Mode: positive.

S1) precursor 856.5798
67.0548 (90)[C5H7+] 71.0735 (97) 71.0859 (70)[C5H11+] 79.0545 (79)[C6H7+] 81.0703 (111)[C6H9+] 85.1014 (56)[C6H13+] 86.0968 (661)[C5H12N+] 91.0545 (124)[C7H7+] 93.0701 (88)[C7H9+] 95.0859 (98)[C7H11+] 105.0701 (53)[C8H9+] 109.1013 (53)[C8H13+] 131.0853 (53)[C10H11+] 146.9814 (893)[C2H5NaO4P+] 651.5333 (58) 673.5153 (408) 797.5074 (287)[C45H75NaO8P+] 856.5801 (1000)[C48H84NNaO8P+ (precursor)]
Assignment: Likely formula C48H84NO8P ([M+Na]+, ion C48H84NNaO8P+). Class: Glycerophospholipids. RT 11.7 min.

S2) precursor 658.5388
57.0705 (68)[C4H9+] 67.0547 (215)[C5H7+] 69.0704 (137)[C5H9+] 79.0544 (149)[C6H7+] 81.0701 (220)[C6H9+] 83.0858 (123)[C6H11+] 93.0698 (122)[C7H9+] 95.0859 (197)[C7H11+] 105.0698 (113)[C8H9+] 109.1009 (116)[C8H13+] 119.0854 (61)[C9H11+] 121.1008 (126)[C9H13+] 131.0846 (97) 267.2084 (62) 285.2195 (160) 337.2721 (163) 339.2886 (1000)[C21H39O3+] 359.2546 (129)
Assignment: Likely formula C41H68O5 ([M+NH4]+, ion C41H72NO5+). RT 12.0 min.

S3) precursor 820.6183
60.0813 (33) 71.0734 (13) 86.0967 (175)[C5H12N+] 98.9842 (11) 104.1070 (17) 124.9996 (89)[C2H6O4P+] 184.0727 (1000)[C5H15NO4P+] 820.6182 (105)[C48H87NO7P+ (precursor)]
Assignment: ether phosphatidylcholine; PC O-40:6; C48H86NO7P; [M+H]+. RT 11.8 min.

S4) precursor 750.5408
57.0705 (234)[C4H9+] 67.0548 (207)[C5H7+] 71.0860 (261)[C5H11+] 79.0547 (149)[C6H7+] 81.0703 (169)[C6H9+] 85.1015 (160)[C6H13+] 86.0968 (155)[C5H12N+] 91.0545 (158)[C7H7+] 93.0702 (154)[C7H9+] 95.0859 (196)[C7H11+] 105.0700 (107)[C8H9+] 119.0855 (119)[C9H11+] 184.0729 (1000)[C5H15NO4P+] 185.0765 (111) 292.2996 (101)[C20H38N+] 361.2726 (685)[C23H37O3+] 390.2758 (364)[C20H41NO4P+] 609.5234 (641)
Assignment: The ion is C43H77NO7P+. Class: Glycerophospholipids. RT 11.7 min.

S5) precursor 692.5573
60.0814 (29) 86.0968 (144)[C5H12N+] 104.1070 (19) 124.9998 (77)[C2H6O4P+] 184.0729 (1000)[C5H15NO4P+] 692.5578 (109)[C38H79NO7P+ (precursor)]
Assignment: ether phosphatidylcholine; PC O-30:0; C38H78NO7P; [M+H]+. RT 11.6 min.

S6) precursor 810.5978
60.0813 (27) 71.0734 (12) 86.0967 (151)[C5H12N+] 104.1072 (12) 124.9996 (87)[C2H6O4P+] 184.0727 (1000)[C5H15NO4P+] 810.5986 (107)[C46H85NO8P+ (precursor)]
Assignment: PC 38:4, C46H84NO8P, [M+H]+; phosphatidylcholine by its class-specific fragments. RT 11.9 min.

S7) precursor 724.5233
67.0547 (260)[C5H7+] 79.0544 (110)[C6H7+] 81.0702 (218)[C6H9+] 91.0546 (226)[C7H7+] 93.0702 (95)[C7H9+] 95.0858 (91)[C7H11+] 105.0699 (119)[C8H9+] 107.0855 (54)[C8H11+] 109.1008 (62)[C8H13+] 117.0696 (62)[C9H9+] 119.0852 (67)[C9H11+] 129.0539 (68)[C6H9O3+] 133.1004 (59)[C10H13+] 266.2840 (127)[C18H36N+] 361.2728 (1000)[C23H37O3+] 364.2612 (560)[C18H39NO4P+] 381.7665 (66) 583.5061 (74)
Assignment: [M+H]+ of PE O-36:5, C41H74NO7P. RT 11.7 min.

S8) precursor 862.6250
60.0813 (33) 71.0734 (17) 86.0968 (216)[C5H12N+] 124.9998 (102)[C2H6O4P+] 146.9813 (126) 184.0729 (1000)[C5H15NO4P+] 589.5168 (14) 611.5000 (61)[C33H72O7P+] 794.5684 (117)[C45H81NO8P+] 862.6292 (105)[C50H89NO8P+ (precursor)]
Assignment: Likely formula C50H88NO8P ([M+H]+, ion C50H89NO8P+). RT 11.9 min.

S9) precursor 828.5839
86.0968 (148)[C5H12N+] 91.9392 (20) 124.9994 (75) 184.0729 (1000) 185.0765 (131) 246.9948 (21) 524.5582 (21) 721.4454 (25) 721.8294 (20)
Assignment: The ion is C47H84NNaO7P+. This ion alone may not settle the call. RT 11.9 min.

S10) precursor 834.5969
60.0814 (22) 71.0736 (11) 86.0967 (152)[C5H12N+] 104.1069 (12) 124.9997 (85)[C2H6O4P+] 184.0728 (1000)[C5H15NO4P+] 834.5980 (121)[C48H85NO8P+ (precursor)]
Assignment: Fragments are those of a phosphatidylcholine. Mass fits PC 40:6, C48H84NO8P, as [M+H]+. RT 12.0 min.

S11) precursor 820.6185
60.0814 (32) 71.0735 (15) 86.0967 (189)[C5H12N+] 98.9844 (12) 104.1071 (20) 124.9996 (99)[C2H6O4P+] 184.0728 (1000)[C5H15NO4P+] 820.6183 (105)[C48H87NO7P+ (precursor)]
Assignment: ether phosphatidylcholine; PC O-40:6; C48H86NO7P; [M+H]+. RT 11.6 min.

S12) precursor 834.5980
60.0814 (33) 71.0734 (15) 86.0968 (191)[C5H12N+] 104.1072 (14) 124.9997 (100)[C2H6O4P+] 184.0728 (1000)[C5H15NO4P+] 834.5985 (99)[C48H85NO8P+ (precursor)]
Assignment: [M+H]+ of PC 40:6, C48H84NO8P (rule-based lipid annotation). RT 11.7 min.

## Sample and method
Organism or sample type: Homo sapiens
Mass spectrometer: Q-Exactive HF
Treatment: before mindfulness training (control)
Time: before training
Study: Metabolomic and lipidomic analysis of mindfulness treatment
Tags: Metabolomics, lipidomics, LC-MS, mindfulness meditation
